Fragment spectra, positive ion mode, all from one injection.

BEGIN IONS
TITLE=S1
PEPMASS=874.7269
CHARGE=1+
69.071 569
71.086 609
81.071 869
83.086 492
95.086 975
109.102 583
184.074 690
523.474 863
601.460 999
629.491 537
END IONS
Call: Lipid: PC 42:0 (C50H100NO8P, [M+H]+). Sum composition; the individual chains are not resolved. Observed at 904 s.
Fragment ions: 69.071 = C5H9+; 71.086 = C5H11+; 81.071 = C6H9+; 83.086 = C6H11+; 95.086 = C7H11+; 109.102 = C8H13+; 184.074 = C5H15NO4P+; 523.474 = C33H63O4+; 601.460 = C34H66O6P+

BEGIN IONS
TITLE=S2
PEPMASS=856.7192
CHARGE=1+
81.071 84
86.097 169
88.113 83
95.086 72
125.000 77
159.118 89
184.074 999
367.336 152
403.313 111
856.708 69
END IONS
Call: Level 3: PC O-42:2 | C50H98NO7P | [M+H]+. Observed at 912 s.
Fragment ions: 81.071 = C6H9+; 86.097 = C5H12N+; 88.113 = C5H14N+; 95.086 = C7H11+; 125.000 = C2H6O4P+; 159.118 = C12H15+; 184.074 = C5H15NO4P+; 367.336 = C27H43+

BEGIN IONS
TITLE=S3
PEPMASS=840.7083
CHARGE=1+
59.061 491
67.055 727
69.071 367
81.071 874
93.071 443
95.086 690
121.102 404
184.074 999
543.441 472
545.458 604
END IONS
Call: Level 4: C53H94NO6+. Observed at 914 s.
Fragment ions: 67.055 = C5H7+; 69.071 = C5H9+; 81.071 = C6H9+; 93.071 = C7H9+; 95.086 = C7H11+; 121.102 = C9H13+; 543.441 = C35H59O4+; 545.458 = C35H61O4+

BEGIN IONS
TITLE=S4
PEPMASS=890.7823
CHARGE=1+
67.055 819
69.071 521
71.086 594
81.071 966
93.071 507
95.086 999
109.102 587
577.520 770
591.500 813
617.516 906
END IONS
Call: Ion formula C55H104NO7+; adduct and structure open. (p = 0.96). Observed at 918 s.
Fragment ions: 67.055 = C5H7+; 69.071 = C5H9+; 71.086 = C5H11+; 81.071 = C6H9+; 93.071 = C7H9+; 95.086 = C7H11+; 109.102 = C8H13+; 577.520 = C37H69O4+; 591.500 = C37H67O5+; 617.516 = C39H69O5+

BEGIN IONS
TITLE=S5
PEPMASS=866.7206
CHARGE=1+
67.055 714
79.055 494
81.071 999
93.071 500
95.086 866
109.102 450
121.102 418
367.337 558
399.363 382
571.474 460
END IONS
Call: triacylglycerol; TG 52:7; C55H92O6; [M+NH4]+. Sum composition; the individual chains are not resolved. Observed at 920 s.
Fragment ions: 67.055 = C5H7+; 79.055 = C6H7+; 81.071 = C6H9+; 93.071 = C7H9+; 95.086 = C7H11+; 109.102 = C8H13+; 121.102 = C9H13+; 367.337 = C27H43+; 399.363 = C28H47O+; 571.474 = C37H63O4+

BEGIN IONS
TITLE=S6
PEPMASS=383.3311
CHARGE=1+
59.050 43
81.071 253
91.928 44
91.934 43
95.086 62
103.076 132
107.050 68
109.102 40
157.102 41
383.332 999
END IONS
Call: Ion formula C27H43O+; adduct and structure open. (p = 0.99). Observed at 922 s.
Candidates for C27H42O [M+H]+, with the chance of each: 3,5-cholestadien-7-one, CC(C)CCCC(C)C1CCC2C3C(=O)C=C4C=CCCC4(C)C3CCC12C 0.20; CC(C)CCCC(C)C1CCC2C3=CC=C4CC(=O)CCC4(C)C3CCC21C 0.13; CC(C)CCCC(C)C1CCC2C3C(C=O)=C4C=CCCC4(C)C3CCC12C 0.06; CC(C)CCCC(C)C1CCC2C3CC(=O)C4=CC=CCC4(C)C3CCC12C 0.03; not listed 0.58
Fragment ions: 59.050 = C3H7O+; 81.071 = C6H9+; 95.086 = C7H11+; 107.050 = C7H7O+; 109.102 = C8H13+; 157.102 = C12H13+; 383.332 = C27H43O+ (precursor)

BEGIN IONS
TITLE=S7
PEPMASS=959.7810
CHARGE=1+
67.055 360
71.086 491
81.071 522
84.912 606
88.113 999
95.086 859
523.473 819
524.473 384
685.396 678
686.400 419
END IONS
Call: Ion formula C61H103N2O6+; adduct and structure open. This ion alone may not settle the call. (p = 0.94). Observed at 930 s.
Fragment ions: 67.055 = C5H7+; 71.086 = C5H11+; 81.071 = C6H9+; 88.113 = C5H14N+; 95.086 = C7H11+

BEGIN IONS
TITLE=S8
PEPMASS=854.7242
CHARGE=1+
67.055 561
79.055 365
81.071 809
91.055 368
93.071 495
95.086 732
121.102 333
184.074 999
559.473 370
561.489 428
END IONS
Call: Formula only (level 4): ion C54H96NO6+; adduct uncertain. Observed at 932 s.
Fragment ions: 67.055 = C5H7+; 79.055 = C6H7+; 81.071 = C6H9+; 91.055 = C7H7+; 93.071 = C7H9+; 95.086 = C7H11+; 121.102 = C9H13+; 559.473 = C36H63O4+; 561.489 = C36H65O4+

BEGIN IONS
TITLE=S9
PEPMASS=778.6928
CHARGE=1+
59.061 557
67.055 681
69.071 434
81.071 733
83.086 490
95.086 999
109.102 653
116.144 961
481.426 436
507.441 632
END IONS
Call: Ion formula C48H92NO6+; adduct and structure open. (p = 1.00). Observed at 938 s.
Fragment ions: 67.055 = C5H7+; 69.071 = C5H9+; 81.071 = C6H9+; 83.086 = C6H11+; 95.086 = C7H11+; 109.102 = C8H13+; 481.426 = C30H57O4+; 507.441 = C32H59O4+

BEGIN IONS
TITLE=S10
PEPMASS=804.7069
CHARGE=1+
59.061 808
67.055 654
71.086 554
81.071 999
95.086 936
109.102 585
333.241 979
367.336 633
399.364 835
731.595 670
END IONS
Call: Precursor ion composition C50H94NO6+; no structure assigned. Observed at 947 s.
Fragment ions: 67.055 = C5H7+; 71.086 = C5H11+; 81.071 = C6H9+; 95.086 = C7H11+; 109.102 = C8H13+; 367.336 = C27H43+; 399.364 = C28H47O+

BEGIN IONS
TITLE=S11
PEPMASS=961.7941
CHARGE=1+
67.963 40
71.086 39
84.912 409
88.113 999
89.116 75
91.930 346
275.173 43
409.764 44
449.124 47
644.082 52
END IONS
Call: Ion formula C61H105N2O6+; adduct and structure open. This ion alone may not settle the call. (p = 0.94). Observed at 948 s.
Fragment ions: 88.113 = C5H14N+

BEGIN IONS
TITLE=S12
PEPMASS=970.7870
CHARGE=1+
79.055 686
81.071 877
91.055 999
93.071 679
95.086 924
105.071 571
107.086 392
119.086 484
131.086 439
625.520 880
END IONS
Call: Ion formula C63H104NO6+; adduct and structure open. (p = 1.00). Observed at 949 s.
Fragment ions: 79.055 = C6H7+; 81.071 = C6H9+; 91.055 = C7H7+; 93.071 = C7H9+; 95.086 = C7H11+; 105.071 = C8H9+; 107.086 = C8H11+; 119.086 = C9H11+; 131.086 = C10H11+; 625.520 = C41H69O4+

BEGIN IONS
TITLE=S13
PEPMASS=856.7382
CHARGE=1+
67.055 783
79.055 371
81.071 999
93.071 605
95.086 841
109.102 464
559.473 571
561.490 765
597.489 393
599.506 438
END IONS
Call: Lipid: TG 51:5 (C54H94O6, [M+NH4]+). Observed at 950 s.
Fragment ions: 67.055 = C5H7+; 79.055 = C6H7+; 81.071 = C6H9+; 93.071 = C7H9+; 95.086 = C7H11+; 109.102 = C8H13+; 559.473 = C36H63O4+; 561.490 = C36H65O4+; 597.489 = C39H65O4+; 599.506 = C39H67O4+

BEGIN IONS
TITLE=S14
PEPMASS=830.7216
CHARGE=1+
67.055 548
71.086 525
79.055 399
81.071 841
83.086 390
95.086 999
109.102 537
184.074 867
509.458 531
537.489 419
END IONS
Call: Precursor ion composition C52H96NO6+; no structure assigned. Observed at 952 s.
Fragment ions: 67.055 = C5H7+; 71.086 = C5H11+; 79.055 = C6H7+; 81.071 = C6H9+; 83.086 = C6H11+; 95.086 = C7H11+; 109.102 = C8H13+; 509.458 = C32H61O4+; 537.489 = C34H65O4+

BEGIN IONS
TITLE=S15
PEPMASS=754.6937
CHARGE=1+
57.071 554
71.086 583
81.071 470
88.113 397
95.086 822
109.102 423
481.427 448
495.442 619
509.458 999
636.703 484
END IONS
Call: Ion formula C46H92NO6+; adduct and structure open. (p = 0.99). Observed at 956 s.
Fragment ions: 57.071 = C4H9+; 71.086 = C5H11+; 81.071 = C6H9+; 95.086 = C7H11+; 109.102 = C8H13+; 481.427 = C30H57O4+; 495.442 = C31H59O4+; 509.458 = C32H61O4+; 636.703 = C43H90NO+

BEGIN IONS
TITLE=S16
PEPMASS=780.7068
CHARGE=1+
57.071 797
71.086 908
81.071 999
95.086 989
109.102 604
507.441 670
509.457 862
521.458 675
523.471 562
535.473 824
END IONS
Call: Ion formula C48H94NO6+; adduct and structure open. (p = 1.00). Observed at 964 s.
Fragment ions: 57.071 = C4H9+; 71.086 = C5H11+; 81.071 = C6H9+; 95.086 = C7H11+; 109.102 = C8H13+; 507.441 = C32H59O4+; 509.457 = C32H61O4+; 521.458 = C33H61O4+; 523.471 = C33H63O4+; 535.473 = C34H63O4+

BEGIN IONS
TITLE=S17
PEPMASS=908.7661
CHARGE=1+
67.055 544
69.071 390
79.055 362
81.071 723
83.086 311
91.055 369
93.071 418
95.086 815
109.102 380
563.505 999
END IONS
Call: Ion formula C58H102NO6+; adduct and structure open. (p = 1.00). Observed at 966 s.
Fragment ions: 67.055 = C5H7+; 69.071 = C5H9+; 79.055 = C6H7+; 81.071 = C6H9+; 83.086 = C6H11+; 91.055 = C7H7+; 93.071 = C7H9+; 95.086 = C7H11+; 109.102 = C8H13+; 563.505 = C36H67O4+

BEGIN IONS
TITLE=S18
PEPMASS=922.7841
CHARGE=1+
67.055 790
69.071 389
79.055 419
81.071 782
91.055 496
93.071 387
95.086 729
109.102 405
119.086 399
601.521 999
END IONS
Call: Ion formula C59H104NO6+; adduct and structure open. (p = 1.00). Observed at 969 s.
Fragment ions: 67.055 = C5H7+; 69.071 = C5H9+; 79.055 = C6H7+; 81.071 = C6H9+; 91.055 = C7H7+; 93.071 = C7H9+; 95.086 = C7H11+; 109.102 = C8H13+; 119.086 = C9H11+; 601.521 = C39H69O4+

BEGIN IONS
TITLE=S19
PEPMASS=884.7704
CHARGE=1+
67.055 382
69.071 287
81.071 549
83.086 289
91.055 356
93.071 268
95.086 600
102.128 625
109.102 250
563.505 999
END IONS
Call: Ion formula C56H102NO6+; adduct and structure open. (p = 1.00). Observed at 975 s.
Fragment ions: 67.055 = C5H7+; 69.071 = C5H9+; 81.071 = C6H9+; 83.086 = C6H11+; 91.055 = C7H7+; 93.071 = C7H9+; 95.086 = C7H11+; 109.102 = C8H13+; 563.505 = C36H67O4+

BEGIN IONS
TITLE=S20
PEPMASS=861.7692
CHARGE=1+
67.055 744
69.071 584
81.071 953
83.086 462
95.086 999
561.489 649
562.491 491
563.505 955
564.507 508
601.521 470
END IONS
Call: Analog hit: TG 49:3 | [M+NH4]+ | delta +29.0265 | +CH3N. That gives C53H97NO6 ([M+NH4]+). Treat the relationship as a lead only. Observed at 977 s.
Fragment ions: 67.055 = C5H7+; 69.071 = C5H9+; 81.071 = C6H9+; 83.086 = C6H11+; 95.086 = C7H11+

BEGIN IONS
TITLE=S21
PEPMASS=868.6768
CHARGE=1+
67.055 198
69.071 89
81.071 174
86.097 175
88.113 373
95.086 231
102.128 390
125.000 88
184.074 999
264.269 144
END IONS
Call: Lipid: PC 42:3 (C50H94NO8P, [M+H]+). Observed at 980 s.
Fragment ions: 67.055 = C5H7+; 69.071 = C5H9+; 81.071 = C6H9+; 86.097 = C5H12N+; 88.113 = C5H14N+; 95.086 = C7H11+; 102.128 = C6H16N+; 125.000 = C2H6O4P+; 184.074 = C5H15NO4P+; 264.269 = C18H34N+

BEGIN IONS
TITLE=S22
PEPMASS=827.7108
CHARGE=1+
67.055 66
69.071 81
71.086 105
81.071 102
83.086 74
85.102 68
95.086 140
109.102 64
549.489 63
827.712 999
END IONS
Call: Likely formula C51H96O6 ([M+Na]+, ion C51H96NaO6+). (p = 0.91). Observed at 985 s.
Fragment ions: 67.055 = C5H7+; 69.071 = C5H9+; 71.086 = C5H11+; 81.071 = C6H9+; 83.086 = C6H11+; 85.102 = C6H13+; 95.086 = C7H11+; 109.102 = C8H13+; 827.712 = C51H96NaO6+ (precursor)

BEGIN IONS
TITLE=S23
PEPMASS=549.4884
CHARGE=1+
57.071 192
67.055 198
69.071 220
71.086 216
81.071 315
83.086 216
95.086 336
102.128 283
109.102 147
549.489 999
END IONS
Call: Ion formula C35H65O4+; adduct and structure open. (p = 1.00). Observed at 987 s.
Fragment ions: 57.071 = C4H9+; 67.055 = C5H7+; 69.071 = C5H9+; 71.086 = C5H11+; 81.071 = C6H9+; 83.086 = C6H11+; 95.086 = C7H11+; 109.102 = C8H13+; 549.489 = C35H65O4+ (precursor)

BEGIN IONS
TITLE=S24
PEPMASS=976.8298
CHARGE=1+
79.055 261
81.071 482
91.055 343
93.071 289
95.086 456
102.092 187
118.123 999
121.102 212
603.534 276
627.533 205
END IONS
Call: Ion formula C63H110NO6+; adduct and structure open. Class: Glycerolipids. (p = 0.98). Observed at 989 s.
Fragment ions: 79.055 = C6H7+; 81.071 = C6H9+; 91.055 = C7H7+; 93.071 = C7H9+; 95.086 = C7H11+; 121.102 = C9H13+; 603.534 = C39H71O4+

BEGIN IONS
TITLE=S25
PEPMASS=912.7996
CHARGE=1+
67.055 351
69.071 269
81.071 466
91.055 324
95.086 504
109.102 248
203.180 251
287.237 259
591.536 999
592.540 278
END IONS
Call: triacylglycerol; TG 55:5; C58H102O6; [M+NH4]+. Only the total of carbons and double bonds is known. Observed at 994 s.
Fragment ions: 67.055 = C5H7+; 69.071 = C5H9+; 81.071 = C6H9+; 91.055 = C7H7+; 95.086 = C7H11+; 109.102 = C8H13+; 203.180 = C15H23+; 287.237 = C20H31O+; 591.536 = C38H71O4+

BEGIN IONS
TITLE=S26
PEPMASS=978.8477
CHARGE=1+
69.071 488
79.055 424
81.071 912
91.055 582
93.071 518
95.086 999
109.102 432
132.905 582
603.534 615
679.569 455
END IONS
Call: Ion formula C63H112NO6+; adduct and structure open. Class: Glycerolipids. (p = 1.00). Observed at 1002 s.
Fragment ions: 69.071 = C5H9+; 79.055 = C6H7+; 81.071 = C6H9+; 91.055 = C7H7+; 93.071 = C7H9+; 95.086 = C7H11+; 109.102 = C8H13+; 603.534 = C39H71O4+; 679.569 = C45H75O4+

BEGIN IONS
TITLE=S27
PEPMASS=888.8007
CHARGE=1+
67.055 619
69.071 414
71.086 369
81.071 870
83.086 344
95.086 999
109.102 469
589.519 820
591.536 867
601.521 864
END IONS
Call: Ion formula C56H106NO6+; adduct and structure open. (p = 1.00). Observed at 1005 s.
Fragment ions: 67.055 = C5H7+; 69.071 = C5H9+; 71.086 = C5H11+; 81.071 = C6H9+; 83.086 = C6H11+; 95.086 = C7H11+; 109.102 = C8H13+; 589.519 = C38H69O4+; 591.536 = C38H71O4+; 601.521 = C39H69O4+

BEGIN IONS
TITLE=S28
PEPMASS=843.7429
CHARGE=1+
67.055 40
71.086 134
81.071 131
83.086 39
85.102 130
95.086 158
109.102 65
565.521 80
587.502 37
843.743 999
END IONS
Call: Tentative composition C52H100NaO6+. Observed at 1015 s.
Fragment ions: 67.055 = C5H7+; 71.086 = C5H11+; 81.071 = C6H9+; 83.086 = C6H11+; 85.102 = C6H13+; 95.086 = C7H11+; 109.102 = C8H13+; 587.502 = C36H68NaO4+; 843.743 = C52H100NaO6+ (precursor)

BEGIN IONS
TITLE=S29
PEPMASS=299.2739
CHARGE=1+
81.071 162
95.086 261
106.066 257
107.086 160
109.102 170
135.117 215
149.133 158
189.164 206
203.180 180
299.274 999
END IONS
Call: Ion formula C22H35+; adduct and structure open. (p = 0.98). Observed at 1018 s.
Fragment ions: 81.071 = C6H9+; 95.086 = C7H11+; 107.086 = C8H11+; 109.102 = C8H13+; 135.117 = C10H15+; 149.133 = C11H17+; 189.164 = C14H21+; 203.180 = C15H23+ loss of C7H12; 299.274 = C22H35+ (precursor)

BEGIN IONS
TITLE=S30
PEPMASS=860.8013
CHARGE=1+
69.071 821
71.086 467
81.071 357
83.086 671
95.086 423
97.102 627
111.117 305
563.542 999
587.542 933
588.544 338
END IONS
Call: Ion formula C55H106NO5+; adduct and structure open. Class: Glycerolipids. (p = 0.99). Observed at 1019 s.
Fragment ions: 69.071 = C5H9+; 71.086 = C5H11+; 81.071 = C6H9+; 83.086 = C6H11+; 95.086 = C7H11+; 97.102 = C7H13+; 111.117 = C8H15+; 563.542 = C37H71O3+; 587.542 = C39H71O3+

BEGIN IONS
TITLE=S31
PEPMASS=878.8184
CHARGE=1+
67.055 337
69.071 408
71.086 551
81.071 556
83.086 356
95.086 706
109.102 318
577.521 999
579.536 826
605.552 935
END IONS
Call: Ion formula C55H108NO6+; adduct and structure open. (p = 0.99). Observed at 1028 s.
Fragment ions: 67.055 = C5H7+; 69.071 = C5H9+; 71.086 = C5H11+; 81.071 = C6H9+; 83.086 = C6H11+; 95.086 = C7H11+; 109.102 = C8H13+; 577.521 = C37H69O4+; 579.536 = C37H71O4+; 605.552 = C39H73O4+

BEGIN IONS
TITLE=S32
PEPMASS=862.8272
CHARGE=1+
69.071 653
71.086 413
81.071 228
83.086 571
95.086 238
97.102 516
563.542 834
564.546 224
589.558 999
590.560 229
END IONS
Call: Ion formula C55H108NO5+; adduct and structure open. (p = 1.00). Observed at 1035 s.
Fragment ions: 69.071 = C5H9+; 71.086 = C5H11+; 81.071 = C6H9+; 83.086 = C6H11+; 95.086 = C7H11+; 97.102 = C7H13+; 563.542 = C37H71O3+; 589.558 = C39H73O3+

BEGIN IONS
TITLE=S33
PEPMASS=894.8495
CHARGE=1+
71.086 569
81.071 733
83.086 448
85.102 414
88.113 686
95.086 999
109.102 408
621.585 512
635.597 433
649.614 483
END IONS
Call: Ion formula C56H112NO6+; adduct and structure open. (p = 0.97). Observed at 1046 s.
Fragment ions: 71.086 = C5H11+; 81.071 = C6H9+; 83.086 = C6H11+; 85.102 = C6H13+; 95.086 = C7H11+; 109.102 = C8H13+; 621.585 = C40H77O4+; 635.597 = C41H79O4+; 649.614 = C42H81O4+

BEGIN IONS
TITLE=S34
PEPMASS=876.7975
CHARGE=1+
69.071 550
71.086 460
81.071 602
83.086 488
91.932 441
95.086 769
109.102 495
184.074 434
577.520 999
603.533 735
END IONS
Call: The ion is best explained as C55H106NO6+. Observed at 1047 s.
Fragment ions: 69.071 = C5H9+; 71.086 = C5H11+; 81.071 = C6H9+; 83.086 = C6H11+; 95.086 = C7H11+; 109.102 = C8H13+; 577.520 = C37H69O4+

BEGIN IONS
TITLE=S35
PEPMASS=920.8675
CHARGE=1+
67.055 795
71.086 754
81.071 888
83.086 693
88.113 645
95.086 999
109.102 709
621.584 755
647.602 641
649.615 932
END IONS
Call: Ion formula C58H114NO6+; adduct and structure open. (p = 0.98). Observed at 1051 s.
Fragment ions: 67.055 = C5H7+; 71.086 = C5H11+; 81.071 = C6H9+; 83.086 = C6H11+; 95.086 = C7H11+; 109.102 = C8H13+; 621.584 = C40H77O4+; 647.602 = C42H79O4+; 649.615 = C42H81O4+

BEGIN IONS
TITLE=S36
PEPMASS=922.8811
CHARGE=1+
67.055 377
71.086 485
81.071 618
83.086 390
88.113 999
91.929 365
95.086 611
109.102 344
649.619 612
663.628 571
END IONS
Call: Ion formula C58H116NO6+; adduct and structure open. (p = 0.98). Observed at 1060 s.
Fragment ions: 67.055 = C5H7+; 71.086 = C5H11+; 81.071 = C6H9+; 83.086 = C6H11+; 95.086 = C7H11+; 109.102 = C8H13+; 649.619 = C42H81O4+; 663.628 = C43H83O4+

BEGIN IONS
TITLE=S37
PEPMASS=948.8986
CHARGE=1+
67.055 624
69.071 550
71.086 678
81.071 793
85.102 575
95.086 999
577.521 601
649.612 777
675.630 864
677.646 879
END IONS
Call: Ion formula C60H118NO6+; adduct and structure open. Class: Glycerolipids. (p = 0.98). Observed at 1066 s.
Fragment ions: 67.055 = C5H7+; 69.071 = C5H9+; 71.086 = C5H11+; 81.071 = C6H9+; 85.102 = C6H13+; 95.086 = C7H11+; 577.521 = C37H69O4+; 649.612 = C42H81O4+; 675.630 = C44H83O4+; 677.646 = C44H85O4+

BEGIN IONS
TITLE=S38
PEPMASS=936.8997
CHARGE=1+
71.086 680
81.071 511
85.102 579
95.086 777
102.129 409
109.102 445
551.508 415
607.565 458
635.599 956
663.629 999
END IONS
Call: Ion formula C59H118NO6+; adduct and structure open. Class: Glycerolipids. (p = 0.98). Observed at 1074 s.
Fragment ions: 71.086 = C5H11+; 81.071 = C6H9+; 85.102 = C6H13+; 95.086 = C7H11+; 109.102 = C8H13+; 551.508 = C35H67O4+; 607.565 = C39H75O4+; 635.599 = C41H79O4+; 663.629 = C43H83O4+

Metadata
Organism or sample type: Homo sapiens
Instrument: Q-Exactive
Preparation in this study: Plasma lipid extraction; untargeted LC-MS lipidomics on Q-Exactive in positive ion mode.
Method: positive mode LC-MS, Q-Exactive
Clinical group: normal control
Material: plasma
Data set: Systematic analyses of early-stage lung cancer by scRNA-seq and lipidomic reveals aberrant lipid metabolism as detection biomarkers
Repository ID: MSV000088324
